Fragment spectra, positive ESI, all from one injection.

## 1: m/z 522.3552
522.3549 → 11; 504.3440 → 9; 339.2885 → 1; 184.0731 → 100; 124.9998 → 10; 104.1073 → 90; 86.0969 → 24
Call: lysophosphatidylcholine; LPC 18:1; C26H52NO7P; [M+H]+. RT 6.0 min.
Assigned peaks: m/z 522.3549 C26H53NO7P+ precursor; m/z 504.3440 C26H51NO6P+; m/z 184.0731 C5H15NO4P+; m/z 124.9998 C2H6O4P+; m/z 104.1073 C5H14NO+; m/z 86.0969 C5H12N+

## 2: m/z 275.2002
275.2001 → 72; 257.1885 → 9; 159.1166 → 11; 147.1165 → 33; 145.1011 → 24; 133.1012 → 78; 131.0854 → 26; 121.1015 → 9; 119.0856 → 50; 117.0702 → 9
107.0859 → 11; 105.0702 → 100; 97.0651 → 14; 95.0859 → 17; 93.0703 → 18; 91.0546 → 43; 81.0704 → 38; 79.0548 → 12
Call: The ion is C18H27O2+. RT 6.0 min.
Assigned peaks: m/z 275.2001 C18H27O2+ precursor; m/z 159.1166 C12H15+; m/z 147.1165 C11H15+; m/z 145.1011 C11H13+; m/z 133.1012 C10H13+; m/z 131.0854 C10H11+; m/z 121.1015 C9H13+; m/z 119.0856 C9H11+; m/z 117.0702 C9H9+; m/z 107.0859 C8H11+; m/z 105.0702 C8H9+; m/z 97.0651 C6H9O+; m/z 95.0859 C7H11+; m/z 93.0703 C7H9+; m/z 91.0546 C7H7+; m/z 81.0704 C6H9+; m/z 79.0548 C6H7+

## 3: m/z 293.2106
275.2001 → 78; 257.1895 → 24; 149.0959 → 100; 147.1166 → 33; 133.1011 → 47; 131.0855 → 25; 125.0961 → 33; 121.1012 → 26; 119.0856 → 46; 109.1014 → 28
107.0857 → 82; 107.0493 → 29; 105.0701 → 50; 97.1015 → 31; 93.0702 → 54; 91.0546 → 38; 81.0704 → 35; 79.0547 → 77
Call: The ion is C18H29O3+. RT 6.0 min.
Assigned peaks: m/z 275.2001 C18H27O2+; m/z 257.1895 C18H25O+; m/z 149.0959 C10H13O+; m/z 147.1166 C11H15+; m/z 133.1011 C10H13+; m/z 131.0855 C10H11+; m/z 125.0961 C8H13O+; m/z 121.1012 C9H13+; m/z 119.0856 C9H11+; m/z 109.1014 C8H13+; m/z 107.0857 C8H11+; m/z 107.0493 C7H7O+; m/z 105.0701 C8H9+; m/z 97.1015 C7H13+; m/z 93.0702 C7H9+; m/z 91.0546 C7H7+; m/z 81.0704 C6H9+; m/z 79.0547 C6H7+

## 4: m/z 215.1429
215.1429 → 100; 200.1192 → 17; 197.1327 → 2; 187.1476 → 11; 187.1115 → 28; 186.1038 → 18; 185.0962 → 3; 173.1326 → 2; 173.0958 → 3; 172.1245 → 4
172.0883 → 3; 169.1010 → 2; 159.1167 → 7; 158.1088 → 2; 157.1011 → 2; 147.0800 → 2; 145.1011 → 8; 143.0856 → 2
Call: The ion is C15H19O+. RT 6.1 min.
Assigned peaks: m/z 215.1429 C15H19O+ precursor; m/z 200.1192 C14H16O+•; m/z 197.1327 C15H17+; m/z 187.1476 C14H19+; m/z 187.1115 C13H15O+; m/z 186.1038 C13H14O+•; m/z 185.0962 C13H13O+; m/z 173.1326 C13H17+; m/z 173.0958 C12H13O+; m/z 172.1245 C13H16+•; m/z 172.0883 C12H12O+•; m/z 169.1010 C13H13+; m/z 159.1167 C12H15+; m/z 157.1011 C12H13+; m/z 147.0800 C10H11O+; m/z 145.1011 C11H13+; m/z 143.0856 C11H11+

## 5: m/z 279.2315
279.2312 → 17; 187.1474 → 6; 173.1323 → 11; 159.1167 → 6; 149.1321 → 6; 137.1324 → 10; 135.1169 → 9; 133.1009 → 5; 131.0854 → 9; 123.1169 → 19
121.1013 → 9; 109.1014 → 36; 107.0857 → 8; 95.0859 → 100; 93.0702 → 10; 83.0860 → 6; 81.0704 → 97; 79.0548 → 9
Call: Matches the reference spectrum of FA 18:3: C18H30O2, ion [M+H]+. RT 6.1 min.
Assigned peaks: m/z 279.2312 C18H31O2+ precursor; m/z 149.1321 C11H17+; m/z 137.1324 C10H17+; m/z 135.1169 C10H15+; m/z 133.1009 C10H13+; m/z 131.0854 C10H11+; m/z 123.1169 C9H15+; m/z 121.1013 C9H13+; m/z 109.1014 C8H13+; m/z 107.0857 C8H11+; m/z 95.0859 C7H11+; m/z 93.0702 C7H9+; m/z 83.0860 C6H11+; m/z 81.0704 C6H9+; m/z 79.0548 C6H7+

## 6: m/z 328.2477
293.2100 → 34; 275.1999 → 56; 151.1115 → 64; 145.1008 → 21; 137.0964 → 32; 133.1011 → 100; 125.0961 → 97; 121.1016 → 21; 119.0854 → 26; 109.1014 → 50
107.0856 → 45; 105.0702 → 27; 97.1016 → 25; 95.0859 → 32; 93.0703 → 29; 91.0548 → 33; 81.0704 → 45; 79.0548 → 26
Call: Likely formula C18H30O4 ([M+NH4]+, ion C18H34NO4+). RT 6.3 min.
Assigned peaks: m/z 275.1999 C18H27O2+; m/z 151.1115 C10H15O+; m/z 145.1008 C11H13+; m/z 137.0964 C9H13O+; m/z 133.1011 C10H13+; m/z 125.0961 C8H13O+; m/z 121.1016 C9H13+; m/z 119.0854 C9H11+; m/z 109.1014 C8H13+; m/z 107.0856 C8H11+; m/z 105.0702 C8H9+; m/z 97.1016 C7H13+; m/z 95.0859 C7H11+; m/z 93.0703 C7H9+; m/z 91.0548 C7H7+; m/z 81.0704 C6H9+; m/z 79.0548 C6H7+

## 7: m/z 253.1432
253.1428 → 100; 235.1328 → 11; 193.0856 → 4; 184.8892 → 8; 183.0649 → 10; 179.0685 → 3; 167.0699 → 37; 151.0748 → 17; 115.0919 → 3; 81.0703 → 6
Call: Likely formula C14H20O4 ([M+H]+, ion C14H21O4+). RT 6.3 min.
Ranked candidates for C14H20O4 [M+H]+: 1-(2-hydroxy-4,6-dimethoxyphenyl)hexan-1-one, CCCCCC(=O)c1c(O)cc(OC)cc1OC (in silico), p=15%; Cc1c(O)c(C)c(O)c(C(=O)CCC(C)C)c1O, p=15%; 1-(2,6-dihydroxy-4-methoxy-3-methylphenyl)hexan-1-one, CCCCCC(=O)c1c(O)cc(OC)c(C)c1O (in silico), p=4%; not listed, p=66%
Assigned peaks: m/z 253.1428 C14H21O4+ precursor; m/z 235.1328 C14H19O3+; m/z 193.0856 C11H13O3+; m/z 183.0649 C9H11O4+; m/z 167.0699 C9H11O3+; m/z 151.0748 C9H11O2+; m/z 81.0703 C6H9+

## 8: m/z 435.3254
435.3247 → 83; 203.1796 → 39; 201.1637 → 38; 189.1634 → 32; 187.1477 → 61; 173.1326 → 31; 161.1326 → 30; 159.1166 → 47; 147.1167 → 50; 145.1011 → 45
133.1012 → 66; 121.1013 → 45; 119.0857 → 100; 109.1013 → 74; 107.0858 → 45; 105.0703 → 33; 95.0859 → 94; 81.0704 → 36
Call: The ion is C30H43O2+. RT 6.3 min.
Assigned peaks: m/z 435.3247 C30H43O2+ precursor; m/z 203.1796 C15H23+; m/z 201.1637 C15H21+; m/z 189.1634 C14H21+; m/z 187.1477 C14H19+; m/z 173.1326 C13H17+; m/z 161.1326 C12H17+; m/z 159.1166 C12H15+; m/z 147.1167 C11H15+; m/z 145.1011 C11H13+; m/z 133.1012 C10H13+; m/z 121.1013 C9H13+; m/z 119.0857 C9H11+; m/z 109.1013 C8H13+; m/z 107.0858 C8H11+; m/z 105.0703 C8H9+; m/z 95.0859 C7H11+; m/z 81.0704 C6H9+

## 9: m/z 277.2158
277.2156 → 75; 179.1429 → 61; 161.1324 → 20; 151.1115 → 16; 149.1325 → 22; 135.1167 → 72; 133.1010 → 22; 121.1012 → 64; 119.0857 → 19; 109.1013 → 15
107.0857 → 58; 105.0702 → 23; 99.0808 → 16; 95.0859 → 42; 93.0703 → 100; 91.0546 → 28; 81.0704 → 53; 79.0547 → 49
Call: The ion is C18H29O2+. RT 6.4 min.
Assigned peaks: m/z 277.2156 C18H29O2+ precursor; m/z 179.1429 C12H19O+; m/z 161.1324 C12H17+; m/z 151.1115 C10H15O+; m/z 149.1325 C11H17+; m/z 135.1167 C10H15+; m/z 133.1010 C10H13+; m/z 121.1012 C9H13+; m/z 119.0857 C9H11+; m/z 109.1013 C8H13+; m/z 107.0857 C8H11+; m/z 105.0702 C8H9+; m/z 99.0808 C6H11O+; m/z 95.0859 C7H11+; m/z 93.0703 C7H9+; m/z 91.0546 C7H7+; m/z 81.0704 C6H9+; m/z 79.0547 C6H7+

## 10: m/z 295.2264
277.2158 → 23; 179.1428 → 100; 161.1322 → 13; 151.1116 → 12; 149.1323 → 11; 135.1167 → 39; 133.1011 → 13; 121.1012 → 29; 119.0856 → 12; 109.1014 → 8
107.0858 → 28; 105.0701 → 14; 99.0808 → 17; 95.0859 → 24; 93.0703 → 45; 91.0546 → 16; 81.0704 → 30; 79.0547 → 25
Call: Likely formula C18H30O3 ([M+H]+, ion C18H31O3+). RT 6.4 min.
Assigned peaks: m/z 277.2158 C18H29O2+; m/z 179.1428 C12H19O+; m/z 161.1322 C12H17+; m/z 151.1116 C10H15O+; m/z 149.1323 C11H17+; m/z 135.1167 C10H15+; m/z 133.1011 C10H13+; m/z 121.1012 C9H13+; m/z 119.0856 C9H11+; m/z 109.1014 C8H13+; m/z 107.0858 C8H11+; m/z 105.0701 C8H9+; m/z 99.0808 C6H11O+; m/z 95.0859 C7H11+; m/z 93.0703 C7H9+; m/z 91.0546 C7H7+; m/z 81.0704 C6H9+; m/z 79.0547 C6H7+

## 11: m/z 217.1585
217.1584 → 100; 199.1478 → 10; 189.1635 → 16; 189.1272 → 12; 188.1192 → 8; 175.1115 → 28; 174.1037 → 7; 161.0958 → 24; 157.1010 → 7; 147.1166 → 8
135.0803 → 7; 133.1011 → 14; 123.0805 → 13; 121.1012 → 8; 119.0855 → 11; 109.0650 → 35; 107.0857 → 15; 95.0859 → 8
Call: The ion is C15H21O+. RT 6.4 min.
Assigned peaks: m/z 217.1584 C15H21O+ precursor; m/z 199.1478 C15H19+; m/z 189.1635 C14H21+; m/z 189.1272 C13H17O+; m/z 188.1192 C13H16O+•; m/z 175.1115 C12H15O+; m/z 174.1037 C12H14O+•; m/z 161.0958 C11H13O+; m/z 157.1010 C12H13+; m/z 147.1166 C11H15+; m/z 135.0803 C9H11O+; m/z 133.1011 C10H13+; m/z 123.0805 C8H11O+; m/z 121.1012 C9H13+; m/z 119.0855 C9H11+; m/z 109.0650 C7H9O+; m/z 107.0857 C8H11+; m/z 95.0859 C7H11+

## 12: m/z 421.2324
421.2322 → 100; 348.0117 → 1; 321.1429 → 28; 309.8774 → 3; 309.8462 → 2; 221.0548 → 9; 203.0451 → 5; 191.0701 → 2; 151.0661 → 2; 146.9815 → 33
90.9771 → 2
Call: Likely formula C18H39O7P ([M+Na]+, ion C18H39NaO7P+). Likely class: Organic phosphoric acids and derivatives. RT 6.5 min.
Ranked candidates for C18H39O7P [M+Na]+: Tri(butoxyethyl)phosphate, CCCCOCCOP(=O)(OCCOCCCC)OCCOCCCC, p=17%; not listed, p=83%
Assigned peaks: m/z 421.2322 C18H39NaO7P+ precursor; m/z 221.0548 C6H15NaO5P+; m/z 203.0451 C6H13NaO4P+; m/z 146.9815 C2H5NaO4P+

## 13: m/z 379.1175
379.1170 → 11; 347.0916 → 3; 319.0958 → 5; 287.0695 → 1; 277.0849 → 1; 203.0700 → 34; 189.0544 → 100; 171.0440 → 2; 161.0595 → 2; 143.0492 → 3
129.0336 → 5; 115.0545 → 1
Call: The ion is C22H19O6+. RT 6.6 min.
Assigned peaks: m/z 379.1170 C22H19O6+ precursor; m/z 203.0700 C12H11O3+; m/z 189.0544 C11H9O3+; m/z 129.0336 C9H5O+

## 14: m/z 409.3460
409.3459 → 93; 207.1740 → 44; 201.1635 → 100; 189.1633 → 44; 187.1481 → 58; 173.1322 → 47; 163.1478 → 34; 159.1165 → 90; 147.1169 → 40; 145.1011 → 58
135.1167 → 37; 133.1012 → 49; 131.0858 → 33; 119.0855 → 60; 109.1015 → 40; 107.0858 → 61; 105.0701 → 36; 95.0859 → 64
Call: The ion is C29H45O+. RT 6.6 min.
Assigned peaks: m/z 409.3459 C29H45O+ precursor; m/z 207.1740 C14H23O+; m/z 201.1635 C15H21+; m/z 189.1633 C14H21+; m/z 187.1481 C14H19+; m/z 173.1322 C13H17+; m/z 163.1478 C12H19+; m/z 159.1165 C12H15+; m/z 147.1169 C11H15+; m/z 145.1011 C11H13+; m/z 135.1167 C10H15+; m/z 133.1012 C10H13+; m/z 131.0858 C10H11+; m/z 119.0855 C9H11+; m/z 109.1015 C8H13+; m/z 107.0858 C8H11+; m/z 105.0701 C8H9+; m/z 95.0859 C7H11+

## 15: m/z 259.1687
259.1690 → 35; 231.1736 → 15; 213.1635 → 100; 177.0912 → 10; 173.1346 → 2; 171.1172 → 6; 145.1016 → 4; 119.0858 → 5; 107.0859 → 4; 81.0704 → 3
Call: The ion is C17H23O2+. RT 6.6 min.
Assigned peaks: m/z 259.1690 C17H23O2+ precursor; m/z 231.1736 C16H23O+; m/z 213.1635 C16H21+; m/z 177.0912 C11H13O2+; m/z 171.1172 C13H15+; m/z 119.0858 C9H11+; m/z 107.0859 C8H11+

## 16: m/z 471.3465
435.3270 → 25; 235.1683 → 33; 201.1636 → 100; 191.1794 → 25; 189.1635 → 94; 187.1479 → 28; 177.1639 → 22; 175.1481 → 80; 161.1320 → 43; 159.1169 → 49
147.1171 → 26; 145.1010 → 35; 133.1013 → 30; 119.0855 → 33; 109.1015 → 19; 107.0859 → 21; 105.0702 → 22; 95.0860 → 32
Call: The ion is C30H47O4+. RT 6.7 min.
Assigned peaks: m/z 435.3270 C30H43O2+; m/z 201.1636 C15H21+; m/z 191.1794 C14H23+; m/z 189.1635 C14H21+; m/z 187.1479 C14H19+; m/z 177.1639 C13H21+; m/z 175.1481 C13H19+; m/z 161.1320 C12H17+; m/z 159.1169 C12H15+; m/z 147.1171 C11H15+; m/z 145.1010 C11H13+; m/z 133.1013 C10H13+; m/z 119.0855 C9H11+; m/z 109.1015 C8H13+; m/z 107.0859 C8H11+; m/z 105.0702 C8H9+; m/z 95.0860 C7H11+

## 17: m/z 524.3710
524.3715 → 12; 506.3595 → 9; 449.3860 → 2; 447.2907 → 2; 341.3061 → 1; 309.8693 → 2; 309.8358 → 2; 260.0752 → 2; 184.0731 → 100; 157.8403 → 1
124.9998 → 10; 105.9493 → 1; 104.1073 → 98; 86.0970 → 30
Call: Level 3: LPC 18:0 | C26H54NO7P | [M+H]+. The spectrum gives chain length, not branching or attachment site. RT 6.7 min.
Assigned peaks: m/z 524.3715 C26H55NO7P+ precursor; m/z 184.0731 C5H15NO4P+; m/z 124.9998 C2H6O4P+; m/z 104.1073 C5H14NO+; m/z 86.0970 C5H12N+

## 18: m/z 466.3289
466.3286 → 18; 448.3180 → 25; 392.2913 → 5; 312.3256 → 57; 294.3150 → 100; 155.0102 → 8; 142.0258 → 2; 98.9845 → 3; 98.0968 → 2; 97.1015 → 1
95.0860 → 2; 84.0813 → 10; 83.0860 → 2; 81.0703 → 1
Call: Likely formula C23H48NO6P ([M+H]+, ion C23H49NO6P+). Likely class: Glycerophospholipids. RT 6.9 min.
Assigned peaks: m/z 466.3286 C23H49NO6P+ precursor; m/z 448.3180 C23H47NO5P+; m/z 312.3256 C20H42NO+; m/z 294.3150 C20H40N+; m/z 155.0102 C3H8O5P+; m/z 84.0813 C5H10N+

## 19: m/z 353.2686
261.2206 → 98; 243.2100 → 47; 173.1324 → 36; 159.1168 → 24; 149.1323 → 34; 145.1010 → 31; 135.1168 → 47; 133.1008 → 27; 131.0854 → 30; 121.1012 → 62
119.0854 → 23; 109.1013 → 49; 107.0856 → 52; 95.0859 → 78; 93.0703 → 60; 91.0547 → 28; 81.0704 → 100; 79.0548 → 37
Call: [M+H]+ of MG 18:3, C21H36O4. RT 6.9 min.
Assigned peaks: m/z 261.2206 C18H29O+; m/z 243.2100 C18H27+; m/z 173.1324 C13H17+; m/z 159.1168 C12H15+; m/z 149.1323 C11H17+; m/z 145.1010 C11H13+; m/z 135.1168 C10H15+; m/z 133.1008 C10H13+; m/z 131.0854 C10H11+; m/z 121.1012 C9H13+; m/z 119.0854 C9H11+; m/z 109.1013 C8H13+; m/z 107.0856 C8H11+; m/z 95.0859 C7H11+; m/z 93.0703 C7H9+; m/z 91.0547 C7H7+; m/z 81.0704 C6H9+; m/z 79.0548 C6H7+

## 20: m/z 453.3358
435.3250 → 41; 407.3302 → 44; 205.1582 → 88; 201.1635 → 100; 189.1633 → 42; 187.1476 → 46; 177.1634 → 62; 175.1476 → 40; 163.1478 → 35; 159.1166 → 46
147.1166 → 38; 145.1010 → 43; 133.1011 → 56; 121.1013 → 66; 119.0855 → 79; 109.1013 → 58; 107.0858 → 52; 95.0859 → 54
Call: The ion is C30H45O3+. RT 7.0 min.
Assigned peaks: m/z 435.3250 C30H43O2+; m/z 407.3302 C29H43O+; m/z 205.1582 C14H21O+; m/z 201.1635 C15H21+; m/z 189.1633 C14H21+; m/z 187.1476 C14H19+; m/z 177.1634 C13H21+; m/z 175.1476 C13H19+; m/z 163.1478 C12H19+; m/z 159.1166 C12H15+; m/z 147.1166 C11H15+; m/z 145.1010 C11H13+; m/z 133.1011 C10H13+; m/z 121.1013 C9H13+; m/z 119.0855 C9H11+; m/z 109.1013 C8H13+; m/z 107.0858 C8H11+; m/z 95.0859 C7H11+

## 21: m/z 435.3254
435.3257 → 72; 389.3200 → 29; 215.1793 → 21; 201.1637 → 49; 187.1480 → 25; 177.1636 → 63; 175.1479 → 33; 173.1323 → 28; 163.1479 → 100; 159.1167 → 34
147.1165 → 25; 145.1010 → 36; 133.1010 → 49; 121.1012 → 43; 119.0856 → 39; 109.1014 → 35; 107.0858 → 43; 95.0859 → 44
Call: The ion is C30H43O2+. Possibly an in-source product of scan 20. RT 7.0 min.
Assigned peaks: m/z 435.3257 C30H43O2+ precursor; m/z 389.3200 C29H41+; m/z 215.1793 C16H23+; m/z 201.1637 C15H21+; m/z 187.1480 C14H19+; m/z 177.1636 C13H21+; m/z 175.1479 C13H19+; m/z 173.1323 C13H17+; m/z 163.1479 C12H19+; m/z 159.1167 C12H15+; m/z 147.1165 C11H15+; m/z 145.1010 C11H13+; m/z 133.1010 C10H13+; m/z 121.1012 C9H13+; m/z 119.0856 C9H11+; m/z 109.1014 C8H13+; m/z 107.0858 C8H11+; m/z 95.0859 C7H11+

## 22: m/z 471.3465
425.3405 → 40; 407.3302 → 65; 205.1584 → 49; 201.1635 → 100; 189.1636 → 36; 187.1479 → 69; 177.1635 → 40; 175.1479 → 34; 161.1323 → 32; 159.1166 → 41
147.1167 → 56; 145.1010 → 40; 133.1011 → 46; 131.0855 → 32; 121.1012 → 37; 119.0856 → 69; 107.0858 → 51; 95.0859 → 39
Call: The ion is C30H47O4+. Likely class: Prenol lipids. RT 7.1 min.
Ranked candidates: euscaphic acid, CC1CCC2(C(=O)O)CCC3(C)C(=CCC4C5(C)CC(O)C(O)C(C)(C)C5CCC43C)C2C1(C)O as [M+H-H2O]+, p=30%; Goreishic acid I, CC1=C2C3=CCC4C5(C)CC(O)C(O)C(C)(C)C5CCC4(C)C3(C)CCC2(C(=O)O)CCC1C as [M+H]+, p=4%; 3-Oxopomolic acid, CC1CCC2(C(=O)O)CCC3(C)C(=CCC4C5(C)CCC(=O)C(C)(C)C5CCC43C)C2C1(C)O as [M+H]+, p=3%; not listed, p=63%
Assigned peaks: m/z 407.3302 C29H43O+; m/z 205.1584 C14H21O+; m/z 201.1635 C15H21+; m/z 189.1636 C14H21+; m/z 187.1479 C14H19+; m/z 177.1635 C13H21+; m/z 175.1479 C13H19+; m/z 161.1323 C12H17+; m/z 159.1166 C12H15+; m/z 147.1167 C11H15+; m/z 145.1010 C11H13+; m/z 133.1011 C10H13+; m/z 131.0855 C10H11+; m/z 121.1012 C9H13+; m/z 119.0856 C9H11+; m/z 107.0858 C8H11+; m/z 95.0859 C7H11+

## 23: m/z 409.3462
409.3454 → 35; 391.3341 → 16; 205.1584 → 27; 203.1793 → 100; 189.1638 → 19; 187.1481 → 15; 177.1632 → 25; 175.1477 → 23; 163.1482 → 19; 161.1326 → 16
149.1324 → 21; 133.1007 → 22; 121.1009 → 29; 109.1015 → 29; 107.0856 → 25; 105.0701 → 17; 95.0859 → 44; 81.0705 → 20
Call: The ion is C29H45O+. Likely class: Prenol lipids. RT 7.5 min.
Assigned peaks: m/z 409.3454 C29H45O+ precursor; m/z 205.1584 C14H21O+; m/z 203.1793 C15H23+; m/z 189.1638 C14H21+; m/z 187.1481 C14H19+; m/z 177.1632 C13H21+; m/z 175.1477 C13H19+; m/z 163.1482 C12H19+; m/z 161.1326 C12H17+; m/z 149.1324 C11H17+; m/z 133.1007 C10H13+; m/z 121.1009 C9H13+; m/z 109.1015 C8H13+; m/z 107.0856 C8H11+; m/z 105.0701 C8H9+; m/z 95.0859 C7H11+; m/z 81.0705 C6H9+

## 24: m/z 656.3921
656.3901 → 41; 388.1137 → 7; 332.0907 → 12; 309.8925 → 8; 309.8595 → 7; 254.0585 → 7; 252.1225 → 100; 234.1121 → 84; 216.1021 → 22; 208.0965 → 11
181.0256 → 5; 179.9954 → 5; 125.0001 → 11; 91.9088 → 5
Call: Not annotated. RT 7.6 min.

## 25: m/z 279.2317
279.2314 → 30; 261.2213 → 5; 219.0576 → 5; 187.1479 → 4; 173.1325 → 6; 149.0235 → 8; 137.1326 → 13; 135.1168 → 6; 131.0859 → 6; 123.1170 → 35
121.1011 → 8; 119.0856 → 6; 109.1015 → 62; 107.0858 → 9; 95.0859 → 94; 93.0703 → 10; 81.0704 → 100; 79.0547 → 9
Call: [M+H]+ of FA 18:3, C18H30O2; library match, given at the level the spectrum supports. RT 7.9 min.
Assigned peaks: m/z 279.2314 C18H31O2+ precursor; m/z 261.2213 C18H29O+; m/z 137.1326 C10H17+; m/z 135.1168 C10H15+; m/z 131.0859 C10H11+; m/z 123.1170 C9H15+; m/z 121.1011 C9H13+; m/z 119.0856 C9H11+; m/z 109.1015 C8H13+; m/z 107.0858 C8H11+; m/z 95.0859 C7H11+; m/z 93.0703 C7H9+; m/z 81.0704 C6H9+; m/z 79.0547 C6H7+

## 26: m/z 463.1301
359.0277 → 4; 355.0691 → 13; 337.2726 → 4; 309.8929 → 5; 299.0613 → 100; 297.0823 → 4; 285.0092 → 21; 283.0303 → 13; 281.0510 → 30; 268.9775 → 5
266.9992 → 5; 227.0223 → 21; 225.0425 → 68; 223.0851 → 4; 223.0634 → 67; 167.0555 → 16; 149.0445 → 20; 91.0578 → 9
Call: C23H25F3N2O5S, [M+H-2H2O]+, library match (level 2). SMILES CC1CN(c2ccc(OC(F)(F)F)cc2)CC(C)N1S(=O)(=O)c1cccc2c1CC(C(=O)O)C2. RT 7.9 min.
Assigned peaks: m/z 355.0691 C19H10F3N2O2+; m/z 299.0613 C16H13NO3S+•; m/z 297.0823 C20H10FN2+; m/z 283.0303 C15H9NO3S+•; m/z 91.0578 C4H11S+

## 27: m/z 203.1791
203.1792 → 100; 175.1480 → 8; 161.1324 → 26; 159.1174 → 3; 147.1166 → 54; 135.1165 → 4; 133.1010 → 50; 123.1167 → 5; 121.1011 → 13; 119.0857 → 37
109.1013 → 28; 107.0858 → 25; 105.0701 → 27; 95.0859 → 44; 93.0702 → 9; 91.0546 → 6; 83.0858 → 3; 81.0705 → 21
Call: The ion is C15H23+. RT 8.1 min.
Assigned peaks: m/z 203.1792 C15H23+ precursor; m/z 175.1480 C13H19+; m/z 161.1324 C12H17+; m/z 159.1174 C12H15+; m/z 147.1166 C11H15+; m/z 135.1165 C10H15+; m/z 133.1010 C10H13+; m/z 123.1167 C9H15+; m/z 121.1011 C9H13+; m/z 119.0857 C9H11+; m/z 109.1013 C8H13+; m/z 107.0858 C8H11+; m/z 105.0701 C8H9+; m/z 95.0859 C7H11+; m/z 93.0702 C7H9+; m/z 91.0546 C7H7+; m/z 83.0858 C6H11+; m/z 81.0705 C6H9+

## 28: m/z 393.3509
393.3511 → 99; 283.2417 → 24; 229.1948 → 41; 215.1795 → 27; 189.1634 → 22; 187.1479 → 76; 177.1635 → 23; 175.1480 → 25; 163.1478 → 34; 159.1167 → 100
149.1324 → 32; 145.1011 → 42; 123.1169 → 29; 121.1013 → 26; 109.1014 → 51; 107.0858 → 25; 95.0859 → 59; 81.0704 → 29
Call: The ion is C29H45+. RT 8.1 min.
Assigned peaks: m/z 393.3511 C29H45+ precursor; m/z 283.2417 C21H31+; m/z 229.1948 C17H25+; m/z 215.1795 C16H23+; m/z 189.1634 C14H21+; m/z 187.1479 C14H19+; m/z 177.1635 C13H21+; m/z 175.1480 C13H19+; m/z 163.1478 C12H19+; m/z 159.1167 C12H15+; m/z 149.1324 C11H17+; m/z 145.1011 C11H13+; m/z 123.1169 C9H15+; m/z 121.1013 C9H13+; m/z 109.1014 C8H13+; m/z 107.0858 C8H11+; m/z 95.0859 C7H11+; m/z 81.0704 C6H9+

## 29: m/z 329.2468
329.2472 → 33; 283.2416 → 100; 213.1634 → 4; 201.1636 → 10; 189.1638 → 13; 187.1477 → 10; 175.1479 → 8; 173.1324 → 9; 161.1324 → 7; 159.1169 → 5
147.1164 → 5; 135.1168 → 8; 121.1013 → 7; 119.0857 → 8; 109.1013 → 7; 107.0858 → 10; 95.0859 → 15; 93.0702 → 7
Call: The ion is C22H33O2+. RT 8.1 min.
Assigned peaks: m/z 329.2472 C22H33O2+ precursor; m/z 283.2416 C21H31+; m/z 201.1636 C15H21+; m/z 189.1638 C14H21+; m/z 187.1477 C14H19+; m/z 175.1479 C13H19+; m/z 173.1324 C13H17+; m/z 161.1324 C12H17+; m/z 159.1169 C12H15+; m/z 147.1164 C11H15+; m/z 135.1168 C10H15+; m/z 121.1013 C9H13+; m/z 119.0857 C9H11+; m/z 109.1013 C8H13+; m/z 107.0858 C8H11+; m/z 95.0859 C7H11+; m/z 93.0702 C7H9+

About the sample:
Organism: Stachytarpheta cayennensis
MS platform: Q Exactive
Latitude and longitude as deposited: 21.59 N, 157.96 W
Material: plant
Extract: methanol-water (4:1)
Method: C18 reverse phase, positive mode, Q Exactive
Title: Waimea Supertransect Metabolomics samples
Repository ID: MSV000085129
